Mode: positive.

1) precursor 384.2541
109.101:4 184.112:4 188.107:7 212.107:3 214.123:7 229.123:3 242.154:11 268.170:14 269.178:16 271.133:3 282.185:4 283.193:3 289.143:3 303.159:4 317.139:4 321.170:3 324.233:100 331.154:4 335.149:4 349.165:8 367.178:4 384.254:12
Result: Composition C24H34NO3+; not identified further. Confidence 0.99. tR 403 s.
Peak formulas, by exact mass: 184.112 C13H14N+; 188.107 C12H14NO+; 214.123 C14H16NO+; 242.154 C16H20NO+; 268.170 C18H22NO+; 269.178 C18H23NO+•; 324.233 C22H30NO+ loss of C2H4O2; 384.254 C24H34NO3+ precursor

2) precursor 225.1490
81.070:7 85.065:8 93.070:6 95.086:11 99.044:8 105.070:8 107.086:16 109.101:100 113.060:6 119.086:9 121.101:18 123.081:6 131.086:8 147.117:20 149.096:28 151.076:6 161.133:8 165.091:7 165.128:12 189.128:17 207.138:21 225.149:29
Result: Likely formula C13H20O3 ([M+H]+, ion C13H21O3+). Confidence 0.90. tR 424 s.
Peak formulas, by exact mass: 81.070 C6H9+; 85.065 C5H9O+; 93.070 C7H9+; 95.086 C7H11+; 99.044 C5H7O2+; 105.070 C8H9+; 107.086 C8H11+; 109.101 C8H13+; 113.060 C6H9O2+; 119.086 C9H11+; 121.101 C9H13+; 123.081 C8H11O+; 131.086 C10H11+ loss of C3H10O3; 147.117 C11H15+ loss of C2H6O3; 149.096 C10H13O+ loss of C3H8O2; 151.076 C9H11O2+ loss of C4H10O; 161.133 C12H17+ loss of CH2O2 + H2O; 165.091 C10H13O2+ loss of C3H8O; 165.128 C11H17O+ loss of C2H4O2; 189.128 C13H17O+ loss of 2 H2O; 207.138 C13H19O2+ loss of H2O; 225.149 C13H21O3+ precursor

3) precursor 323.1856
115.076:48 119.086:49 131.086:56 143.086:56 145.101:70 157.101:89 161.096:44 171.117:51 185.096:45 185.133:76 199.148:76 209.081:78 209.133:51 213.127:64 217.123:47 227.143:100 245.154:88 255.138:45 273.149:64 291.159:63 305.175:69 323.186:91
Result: Composition C18H27O5+; not identified further. Confidence 0.98. tR 422 s.
Peak formulas, by exact mass: 115.076 C6H11O2+; 119.086 C9H11+; 131.086 C10H11+; 143.086 C11H11+; 157.101 C12H13+; 161.096 C11H13O+; 171.117 C13H15+; 185.133 C14H17+; 199.148 C15H19+; 209.081 C11H13O4+; 209.133 C16H17+; 213.127 C15H17O+; 217.123 C14H17O2+; 227.143 C16H19O+ loss of C2H8O4; 245.154 C16H21O2+ loss of C2H6O3; 255.138 C17H19O2+ loss of CH8O3; 273.149 C17H21O3+ loss of CH6O2; 291.159 C17H23O4+ loss of CH4O; 305.175 C18H25O4+ loss of H2O; 323.186 C18H27O5+ precursor

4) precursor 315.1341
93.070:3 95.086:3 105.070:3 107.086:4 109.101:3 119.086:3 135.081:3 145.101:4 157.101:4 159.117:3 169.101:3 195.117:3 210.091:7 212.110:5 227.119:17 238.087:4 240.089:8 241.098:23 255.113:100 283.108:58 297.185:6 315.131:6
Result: Composition C17H19N2O4+; not identified further. May be an in-source fragment. Confidence 0.91. tR 429 s.
Peak formulas, by exact mass: 210.091 C14H12NO+; 227.119 C14H15N2O+ loss of C3H4O3; 238.087 C15H12NO2+ loss of C2H7NO2; 241.098 C14H13N2O2+ loss of C3H6O2; 255.113 C15H15N2O2+ loss of C2H4O2; 283.108 C16H15N2O3+ loss of CH4O

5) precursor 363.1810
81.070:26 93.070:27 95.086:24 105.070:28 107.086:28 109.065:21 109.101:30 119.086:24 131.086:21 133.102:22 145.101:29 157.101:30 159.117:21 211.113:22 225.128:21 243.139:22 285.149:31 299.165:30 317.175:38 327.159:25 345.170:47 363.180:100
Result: Composition C20H27O6+; not identified further. Confidence 1.00. tR 428 s.
Peak formulas, by exact mass: 81.070 C6H9+; 93.070 C7H9+; 95.086 C7H11+; 105.070 C8H9+; 107.086 C8H11+; 109.065 C7H9O+; 109.101 C8H13+; 119.086 C9H11+; 131.086 C10H11+; 133.102 C10H13+; 157.101 C12H13+; 159.117 C12H15+; 211.113 C15H15O+; 225.128 C16H17O+; 243.139 C16H19O2+; 285.149 C18H21O3+ loss of C2H6O3; 299.165 C19H23O3+ loss of CH2O2 + H2O; 317.175 C19H25O4+ loss of CH2O2; 327.159 C20H23O4+ loss of 2 H2O; 345.170 C20H25O5+ loss of H2O; 363.180 C20H27O6+ precursor

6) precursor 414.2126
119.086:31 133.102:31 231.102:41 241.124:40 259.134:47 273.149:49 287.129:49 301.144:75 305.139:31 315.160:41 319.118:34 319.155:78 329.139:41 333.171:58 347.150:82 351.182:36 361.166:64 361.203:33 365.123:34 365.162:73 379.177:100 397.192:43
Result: Likely formula C20H28O8 ([M+NH4]+, ion C20H32NO8+). Confidence 0.94. tR 408 s.
Peak formulas, by exact mass: 119.086 C9H11+; 133.102 C10H13+; 273.149 C17H21O3+; 287.129 C17H19O4+; 301.144 C18H21O4+; 305.139 C17H21O5+; 315.160 C19H23O4+ loss of CH9NO4; 319.118 C17H19O6+ loss of C3H13NO2; 319.155 C18H23O5+ loss of C2H9NO3; 329.139 C19H21O5+ loss of CH11NO3; 333.171 C19H25O5+ loss of CH7NO3; 347.150 C19H23O6+ loss of CH9NO2; 361.166 C20H25O6+ loss of 2 H2O + NH3; 379.177 C20H27O7+ loss of H2O + NH3

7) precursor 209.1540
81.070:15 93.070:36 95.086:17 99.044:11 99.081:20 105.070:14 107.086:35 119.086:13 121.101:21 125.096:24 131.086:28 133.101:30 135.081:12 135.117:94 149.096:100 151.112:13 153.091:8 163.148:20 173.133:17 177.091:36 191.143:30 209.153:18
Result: Composition C13H21O2+; not identified further. Confidence 1.00. tR 420 s.
Peak formulas, by exact mass: 81.070 C6H9+; 93.070 C7H9+; 95.086 C7H11+; 99.044 C5H7O2+; 99.081 C6H11O+; 105.070 C8H9+; 107.086 C8H11+; 119.086 C9H11+ loss of C4H10O2; 121.101 C9H13+ loss of C4H8O2; 125.096 C8H13O+ loss of C5H8O; 131.086 C10H11+ loss of C3H10O2; 133.101 C10H13+ loss of C3H8O2; 135.081 C9H11O+ loss of C4H10O; 135.117 C10H15+ loss of C3H6O2; 149.096 C10H13O+ loss of C3H8O; 151.112 C10H15O+ loss of C3H6O; 153.091 C9H13O2+ loss of C4H8; 163.148 C12H19+ loss of CH2O2; 173.133 C13H17+ loss of 2 H2O; 191.143 C13H19O+ loss of H2O; 209.153 C13H21O2+ precursor

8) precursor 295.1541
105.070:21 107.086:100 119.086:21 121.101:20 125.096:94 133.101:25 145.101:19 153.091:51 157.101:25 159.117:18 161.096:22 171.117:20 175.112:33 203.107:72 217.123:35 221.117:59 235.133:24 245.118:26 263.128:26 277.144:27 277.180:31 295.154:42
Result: Composition C16H23O5+; not identified further. Confidence 1.00. tR 431 s.
Peak formulas, by exact mass: 105.070 C8H9+; 107.086 C8H11+; 119.086 C9H11+; 121.101 C9H13+; 125.096 C8H13O+; 133.101 C10H13+; 153.091 C9H13O2+; 157.101 C12H13+; 159.117 C12H15+; 161.096 C11H13O+; 171.117 C13H15+; 175.112 C12H15O+; 203.107 C13H15O2+ loss of C3H8O3; 217.123 C14H17O2+ loss of C2H6O3; 221.117 C13H17O3+ loss of C3H6O2; 235.133 C14H19O3+ loss of C2H4O2; 245.118 C15H17O3+ loss of CH6O2; 263.128 C15H19O4+ loss of CH4O; 277.144 C16H21O4+ loss of H2O; 295.154 C16H23O5+ precursor

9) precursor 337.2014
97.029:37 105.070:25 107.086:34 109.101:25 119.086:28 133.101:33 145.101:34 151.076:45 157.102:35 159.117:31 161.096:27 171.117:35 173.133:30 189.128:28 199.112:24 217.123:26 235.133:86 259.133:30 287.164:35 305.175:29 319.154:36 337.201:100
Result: Composition C19H29O5+; not identified further. Confidence 1.00. tR 425 s.
Peak formulas, by exact mass: 97.029 C5H5O2+; 105.070 C8H9+; 107.086 C8H11+; 109.101 C8H13+; 119.086 C9H11+; 133.101 C10H13+; 151.076 C9H11O2+; 157.102 C12H13+; 159.117 C12H15+; 161.096 C11H13O+; 171.117 C13H15+; 173.133 C13H17+; 189.128 C13H17O+; 217.123 C14H17O2+; 235.133 C14H19O3+; 259.133 C16H19O3+ loss of C3H10O2; 287.164 C18H23O3+ loss of CH6O2; 305.175 C18H25O4+ loss of CH4O; 337.201 C19H29O5+ precursor

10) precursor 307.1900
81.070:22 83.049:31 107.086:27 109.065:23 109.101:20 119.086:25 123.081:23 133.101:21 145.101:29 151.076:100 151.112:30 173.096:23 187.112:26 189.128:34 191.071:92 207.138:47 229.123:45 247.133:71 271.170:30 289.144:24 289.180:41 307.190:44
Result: Composition C18H27O4+; not identified further. Confidence 1.00. tR 401 s.
Peak formulas, by exact mass: 81.070 C6H9+; 83.049 C5H7O+; 107.086 C8H11+; 109.065 C7H9O+; 109.101 C8H13+; 119.086 C9H11+; 123.081 C8H11O+; 133.101 C10H13+; 151.076 C9H11O2+; 151.112 C10H15O+; 173.096 C12H13O+; 187.112 C13H15O+; 189.128 C13H17O+; 191.071 C11H11O3+; 207.138 C13H19O2+; 229.123 C15H17O2+ loss of C3H10O2; 247.133 C15H19O3+ loss of C3H8O; 271.170 C18H23O2+ loss of 2 H2O; 289.180 C18H25O3+ loss of H2O; 307.190 C18H27O4+ precursor

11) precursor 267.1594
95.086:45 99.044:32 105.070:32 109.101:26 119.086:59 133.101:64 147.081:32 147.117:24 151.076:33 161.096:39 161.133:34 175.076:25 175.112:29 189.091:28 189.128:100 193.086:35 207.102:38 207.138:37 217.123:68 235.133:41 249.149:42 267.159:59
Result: Composition C15H23O4+; not identified further. Confidence 1.00. tR 409 s.
Peak formulas, by exact mass: 95.086 C7H11+; 99.044 C5H7O2+; 105.070 C8H9+; 109.101 C8H13+; 119.086 C9H11+; 133.101 C10H13+; 147.081 C10H11O+; 147.117 C11H15+; 151.076 C9H11O2+; 161.096 C11H13O+; 161.133 C12H17+; 175.112 C12H15O+ loss of C3H8O3; 189.091 C12H13O2+ loss of C3H10O2; 189.128 C13H17O+ loss of C2H6O3; 193.086 C11H13O3+ loss of C4H10O; 207.102 C12H15O3+ loss of C3H8O; 207.138 C13H19O2+ loss of C2H4O2; 217.123 C14H17O2+ loss of CH6O2; 235.133 C14H19O3+ loss of CH4O; 249.149 C15H21O3+ loss of H2O; 267.159 C15H23O4+ precursor

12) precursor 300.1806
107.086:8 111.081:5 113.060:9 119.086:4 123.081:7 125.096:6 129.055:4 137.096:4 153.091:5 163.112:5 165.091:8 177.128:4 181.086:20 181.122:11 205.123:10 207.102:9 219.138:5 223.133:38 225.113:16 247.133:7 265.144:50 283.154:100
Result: Likely formula C15H22O5 ([M+NH4]+, ion C15H26NO5+). Confidence 0.99. tR 409 s.
Peak formulas, by exact mass: 107.086 C8H11+; 111.081 C7H11O+; 113.060 C6H9O2+; 119.086 C9H11+; 123.081 C8H11O+; 125.096 C8H13O+; 129.055 C6H9O3+; 153.091 C9H13O2+; 163.112 C11H15O+; 165.091 C10H13O2+; 177.128 C12H17O+; 181.086 C10H13O3+; 181.122 C11H17O2+; 205.123 C13H17O2+ loss of C2H9NO3; 207.102 C12H15O3+ loss of C3H11NO2; 219.138 C14H19O2+ loss of CH7NO3; 223.133 C13H19O3+ loss of C2H7NO2; 225.113 C12H17O4+ loss of C3H9NO; 247.133 C15H19O3+ loss of 2 H2O + NH3; 265.144 C15H21O4+ loss of H2O + NH3; 283.154 C15H23O5+ loss of NH3

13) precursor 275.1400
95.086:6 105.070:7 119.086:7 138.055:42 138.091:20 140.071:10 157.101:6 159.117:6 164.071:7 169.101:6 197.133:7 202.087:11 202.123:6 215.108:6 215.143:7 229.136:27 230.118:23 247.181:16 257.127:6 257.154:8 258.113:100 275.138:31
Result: Likely formula C15H18N2O3 ([M+H]+, ion C15H19N2O3+). Confidence 0.81. tR 437 s.
Peak formulas, by exact mass: 95.086 C7H11+; 105.070 C8H9+; 119.086 C9H11+; 138.055 C7H8NO2+; 138.091 C8H12NO+; 140.071 C7H10NO2+; 157.101 C12H13+; 159.117 C12H15+; 164.071 C9H10NO2+; 169.101 C13H13+; 202.087 C12H12NO2+ loss of C3H7NO; 202.123 C13H16NO+ loss of C2H3NO2; 215.108 C14H15O2+ loss of CH4N2O; 230.118 C14H16NO2+ loss of CH3NO; 258.113 C15H16NO3+ loss of NH3; 275.138 C15H19N2O3+ precursor

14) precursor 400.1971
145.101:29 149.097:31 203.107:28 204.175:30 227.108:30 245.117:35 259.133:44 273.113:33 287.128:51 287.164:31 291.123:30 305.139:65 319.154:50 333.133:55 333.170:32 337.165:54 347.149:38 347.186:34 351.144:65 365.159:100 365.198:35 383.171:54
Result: Composition C19H30NO8+; not identified further. Confidence 1.00. tR 407 s.
Peak formulas, by exact mass: 149.097 C10H13O+; 203.107 C13H15O2+; 204.175 C14H22N+; 259.133 C16H19O3+; 273.113 C16H17O4+; 287.128 C17H19O4+; 287.164 C18H23O3+; 291.123 C16H19O5+; 305.139 C17H21O5+ loss of C2H9NO3; 319.154 C18H23O5+ loss of CH7NO3; 333.133 C18H21O6+ loss of CH9NO2; 337.165 C18H25O6+ loss of CH5NO2; 347.149 C19H23O6+ loss of 2 H2O + NH3; 351.144 C18H23O7+ loss of CH7NO; 365.159 C19H25O7+ loss of H2O + NH3; 383.171 C19H27O8+ loss of NH3

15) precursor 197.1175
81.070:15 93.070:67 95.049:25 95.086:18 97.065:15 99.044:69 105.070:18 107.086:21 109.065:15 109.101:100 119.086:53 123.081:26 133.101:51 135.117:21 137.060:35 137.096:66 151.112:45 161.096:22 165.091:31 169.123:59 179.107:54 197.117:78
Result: Composition C11H17O3+; not identified further. Confidence 1.00. tR 398 s.
Peak formulas, by exact mass: 81.070 C6H9+; 93.070 C7H9+; 95.049 C6H7O+; 95.086 C7H11+; 97.065 C6H9O+; 99.044 C5H7O2+ loss of C6H10O; 105.070 C8H9+ loss of C3H8O3; 107.086 C8H11+ loss of C3H6O3; 109.065 C7H9O+ loss of C4H8O2; 109.101 C8H13+ loss of C3H4O3; 119.086 C9H11+ loss of C2H6O3; 123.081 C8H11O+ loss of C3H6O2; 133.101 C10H13+ loss of CH2O2 + H2O; 135.117 C10H15+ loss of CH2O3; 137.060 C8H9O2+ loss of C3H8O; 137.096 C9H13O+ loss of C2H4O2; 151.112 C10H15O+ loss of CH2O2; 161.096 C11H13O+ loss of 2 H2O; 165.091 C10H13O2+ loss of CH4O; 169.123 C10H17O2+ loss of CO; 179.107 C11H15O2+ loss of H2O; 197.117 C11H17O3+ precursor

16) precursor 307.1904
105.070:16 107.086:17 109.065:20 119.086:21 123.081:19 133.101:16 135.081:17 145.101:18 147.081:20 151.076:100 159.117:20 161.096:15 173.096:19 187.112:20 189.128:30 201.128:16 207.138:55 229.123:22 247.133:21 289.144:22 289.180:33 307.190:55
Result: Composition C18H27O4+; not identified further. Confidence 1.00. tR 417 s.
Peak formulas, by exact mass: 105.070 C8H9+; 107.086 C8H11+; 109.065 C7H9O+; 119.086 C9H11+; 123.081 C8H11O+; 133.101 C10H13+; 135.081 C9H11O+; 147.081 C10H11O+; 151.076 C9H11O2+; 159.117 C12H15+; 161.096 C11H13O+; 173.096 C12H13O+; 187.112 C13H15O+; 189.128 C13H17O+; 201.128 C14H17O+; 207.138 C13H19O2+; 229.123 C15H17O2+ loss of C3H10O2; 247.133 C15H19O3+ loss of C3H8O; 289.180 C18H25O3+ loss of H2O; 307.190 C18H27O4+ precursor

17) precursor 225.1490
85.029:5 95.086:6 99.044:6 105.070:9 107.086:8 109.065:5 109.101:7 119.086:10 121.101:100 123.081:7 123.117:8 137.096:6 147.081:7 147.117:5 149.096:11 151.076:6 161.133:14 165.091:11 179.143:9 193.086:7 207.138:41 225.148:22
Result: Likely formula C13H20O3 ([M+H]+, ion C13H21O3+). Confidence 0.93. tR 396 s.
Peak formulas, by exact mass: 85.029 C4H5O2+; 95.086 C7H11+; 99.044 C5H7O2+; 105.070 C8H9+; 107.086 C8H11+; 109.065 C7H9O+; 109.101 C8H13+; 119.086 C9H11+; 121.101 C9H13+; 123.081 C8H11O+; 123.117 C9H15+; 137.096 C9H13O+ loss of C4H8O2; 147.081 C10H11O+ loss of C3H10O2; 147.117 C11H15+ loss of C2H6O3; 149.096 C10H13O+ loss of C3H8O2; 151.076 C9H11O2+ loss of C4H10O; 161.133 C12H17+ loss of CH2O2 + H2O; 165.091 C10H13O2+ loss of C3H8O; 179.143 C12H19O+ loss of CH2O2; 207.138 C13H19O2+ loss of H2O; 225.148 C13H21O3+ precursor

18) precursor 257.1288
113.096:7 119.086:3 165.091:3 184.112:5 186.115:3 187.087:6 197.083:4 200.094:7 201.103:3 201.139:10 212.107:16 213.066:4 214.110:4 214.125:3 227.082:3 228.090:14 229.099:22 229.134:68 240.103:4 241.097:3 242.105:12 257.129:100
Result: Composition C15H17N2O2+; not identified further. Confidence 1.00. tR 434 s.
Peak formulas, by exact mass: 113.096 C7H13O+; 184.112 C13H14N+ loss of C2H3NO2; 187.087 C11H11N2O+ loss of C4H6O; 201.139 C13H17N2+ loss of C2O2; 212.107 C14H14NO+ loss of CH3NO; 213.066 C12H9N2O2+ loss of C3H8; 227.082 C13H11N2O2+ loss of C2H6; 228.090 C13H12N2O2+•; 229.134 C14H17N2O+ loss of CO; 240.103 C15H14NO2+ loss of NH3; 241.097 C14H13N2O2+ loss of CH4; 242.105 C14H14N2O2+•; 257.129 C15H17N2O2+ precursor

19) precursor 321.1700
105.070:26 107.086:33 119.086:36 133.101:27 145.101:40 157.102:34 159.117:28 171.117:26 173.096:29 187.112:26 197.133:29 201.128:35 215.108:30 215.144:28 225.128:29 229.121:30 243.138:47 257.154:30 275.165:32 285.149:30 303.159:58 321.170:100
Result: Composition C18H25O5+; not identified further. Confidence 0.99. tR 407 s.
Peak formulas, by exact mass: 105.070 C8H9+; 107.086 C8H11+; 119.086 C9H11+; 133.101 C10H13+; 157.102 C12H13+; 159.117 C12H15+; 171.117 C13H15+; 173.096 C12H13O+; 187.112 C13H15O+; 197.133 C15H17+; 201.128 C14H17O+; 215.108 C14H15O2+; 215.144 C15H19O+; 225.128 C16H17O+ loss of C2H8O4; 243.138 C16H19O2+ loss of C2H6O3; 257.154 C17H21O2+ loss of CH2O2 + H2O; 275.165 C17H23O3+ loss of CH2O2; 285.149 C18H21O3+ loss of 2 H2O; 303.159 C18H23O4+ loss of H2O; 321.170 C18H25O5+ precursor

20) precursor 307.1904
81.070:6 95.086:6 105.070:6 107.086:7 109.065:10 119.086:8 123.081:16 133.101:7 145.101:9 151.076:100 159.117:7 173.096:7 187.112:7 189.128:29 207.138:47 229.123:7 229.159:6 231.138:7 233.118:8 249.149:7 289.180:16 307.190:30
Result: Composition C18H27O4+; not identified further. Confidence 1.00. tR 430 s.
Peak formulas, by exact mass: 81.070 C6H9+; 95.086 C7H11+; 105.070 C8H9+; 107.086 C8H11+; 109.065 C7H9O+; 119.086 C9H11+; 123.081 C8H11O+; 133.101 C10H13+; 151.076 C9H11O2+; 159.117 C12H15+; 173.096 C12H13O+; 187.112 C13H15O+; 189.128 C13H17O+; 207.138 C13H19O2+; 229.123 C15H17O2+ loss of C3H10O2; 229.159 C16H21O+ loss of C2H6O3; 231.138 C15H19O2+ loss of C3H8O2; 233.118 C14H17O3+ loss of C4H10O; 249.149 C15H21O3+ loss of C3H6O; 289.180 C18H25O3+ loss of H2O; 307.190 C18H27O4+ precursor

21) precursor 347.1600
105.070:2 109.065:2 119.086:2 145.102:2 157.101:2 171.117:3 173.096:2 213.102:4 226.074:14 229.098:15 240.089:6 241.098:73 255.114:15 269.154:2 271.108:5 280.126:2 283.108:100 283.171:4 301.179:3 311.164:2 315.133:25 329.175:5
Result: Likely formula C18H22N2O5 ([M+H]+, ion C18H23N2O5+). Confidence 0.93. tR 414 s.
Peak formulas, by exact mass: 226.074 C13H10N2O2+•; 229.098 C13H13N2O2+; 241.098 C14H13N2O2+; 255.114 C15H15N2O2+ loss of C3H8O3; 271.108 C15H15N2O3+ loss of C3H8O2; 283.108 C16H15N2O3+ loss of C2H8O2

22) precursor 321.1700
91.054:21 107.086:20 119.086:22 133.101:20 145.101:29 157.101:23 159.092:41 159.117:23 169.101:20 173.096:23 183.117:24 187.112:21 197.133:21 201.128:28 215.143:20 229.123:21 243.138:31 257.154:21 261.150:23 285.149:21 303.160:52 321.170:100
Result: Composition C18H25O5+; not identified further. Confidence 0.99. tR 413 s.
Peak formulas, by exact mass: 91.054 C7H7+; 107.086 C8H11+; 119.086 C9H11+; 133.101 C10H13+; 157.101 C12H13+; 159.117 C12H15+; 169.101 C13H13+; 173.096 C12H13O+; 183.117 C14H15+; 187.112 C13H15O+; 197.133 C15H17+; 201.128 C14H17O+; 215.143 C15H19O+; 229.123 C15H17O2+ loss of C3H8O3; 243.138 C16H19O2+ loss of C2H6O3; 257.154 C17H21O2+ loss of CH2O2 + H2O; 261.150 C16H21O3+ loss of C2H4O2; 285.149 C18H21O3+ loss of 2 H2O; 303.160 C18H23O4+ loss of H2O; 321.170 C18H25O5+ precursor

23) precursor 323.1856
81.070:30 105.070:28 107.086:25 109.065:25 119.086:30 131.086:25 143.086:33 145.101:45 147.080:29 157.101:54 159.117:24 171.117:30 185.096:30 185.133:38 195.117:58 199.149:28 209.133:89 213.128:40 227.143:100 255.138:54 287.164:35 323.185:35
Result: Likely formula C18H26O5 ([M+H]+, ion C18H27O5+). Confidence 0.95. tR 429 s.
Peak formulas, by exact mass: 81.070 C6H9+; 105.070 C8H9+; 107.086 C8H11+; 109.065 C7H9O+; 119.086 C9H11+; 131.086 C10H11+; 143.086 C11H11+; 147.080 C10H11O+; 157.101 C12H13+; 159.117 C12H15+; 171.117 C13H15+; 185.133 C14H17+; 195.117 C15H15+; 199.149 C15H19+; 209.133 C16H17+; 213.128 C15H17O+; 227.143 C16H19O+ loss of C2H8O4; 255.138 C17H19O2+ loss of CH8O3; 287.164 C18H23O3+ loss of 2 H2O; 323.185 C18H27O5+ precursor

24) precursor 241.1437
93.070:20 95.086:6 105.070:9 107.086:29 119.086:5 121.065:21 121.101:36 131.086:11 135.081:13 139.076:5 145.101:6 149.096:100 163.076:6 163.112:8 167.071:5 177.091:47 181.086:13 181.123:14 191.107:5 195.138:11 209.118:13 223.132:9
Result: Likely formula C13H20O4 ([M+H]+, ion C13H21O4+). Confidence 0.91. tR 415 s.
Peak formulas, by exact mass: 93.070 C7H9+; 95.086 C7H11+; 105.070 C8H9+; 107.086 C8H11+; 119.086 C9H11+; 121.065 C8H9O+; 121.101 C9H13+; 131.086 C10H11+; 135.081 C9H11O+; 139.076 C8H11O2+; 149.096 C10H13O+ loss of C3H8O3; 163.076 C10H11O2+ loss of C3H10O2; 163.112 C11H15O+ loss of C2H6O3; 167.071 C9H11O3+ loss of C4H10O; 177.091 C11H13O2+ loss of C2H8O2; 181.086 C10H13O3+ loss of C3H8O; 181.123 C11H17O2+ loss of C2H4O2; 191.107 C12H15O2+ loss of CH6O2; 195.138 C12H19O2+ loss of CH2O2; 209.118 C12H17O3+ loss of CH4O

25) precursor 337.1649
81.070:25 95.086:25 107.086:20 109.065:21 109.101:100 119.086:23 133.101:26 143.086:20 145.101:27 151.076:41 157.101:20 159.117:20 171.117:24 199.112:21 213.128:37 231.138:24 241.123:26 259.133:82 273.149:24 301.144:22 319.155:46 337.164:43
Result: Composition C18H25O6+; not identified further. Confidence 1.00. tR 418 s.
Peak formulas, by exact mass: 81.070 C6H9+; 95.086 C7H11+; 107.086 C8H11+; 109.065 C7H9O+; 109.101 C8H13+; 119.086 C9H11+; 133.101 C10H13+; 143.086 C11H11+; 151.076 C9H11O2+; 157.101 C12H13+; 159.117 C12H15+; 171.117 C13H15+; 199.112 C14H15O+; 213.128 C15H17O+; 231.138 C15H19O2+; 241.123 C16H17O2+ loss of C2H8O4; 259.133 C16H19O3+ loss of C2H6O3; 273.149 C17H21O3+ loss of CH2O2 + H2O; 301.144 C18H21O4+ loss of 2 H2O; 319.155 C18H23O5+ loss of H2O; 337.164 C18H25O6+ precursor

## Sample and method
Source given for the study: environmental samples
Acquired on: Q Exactive
Study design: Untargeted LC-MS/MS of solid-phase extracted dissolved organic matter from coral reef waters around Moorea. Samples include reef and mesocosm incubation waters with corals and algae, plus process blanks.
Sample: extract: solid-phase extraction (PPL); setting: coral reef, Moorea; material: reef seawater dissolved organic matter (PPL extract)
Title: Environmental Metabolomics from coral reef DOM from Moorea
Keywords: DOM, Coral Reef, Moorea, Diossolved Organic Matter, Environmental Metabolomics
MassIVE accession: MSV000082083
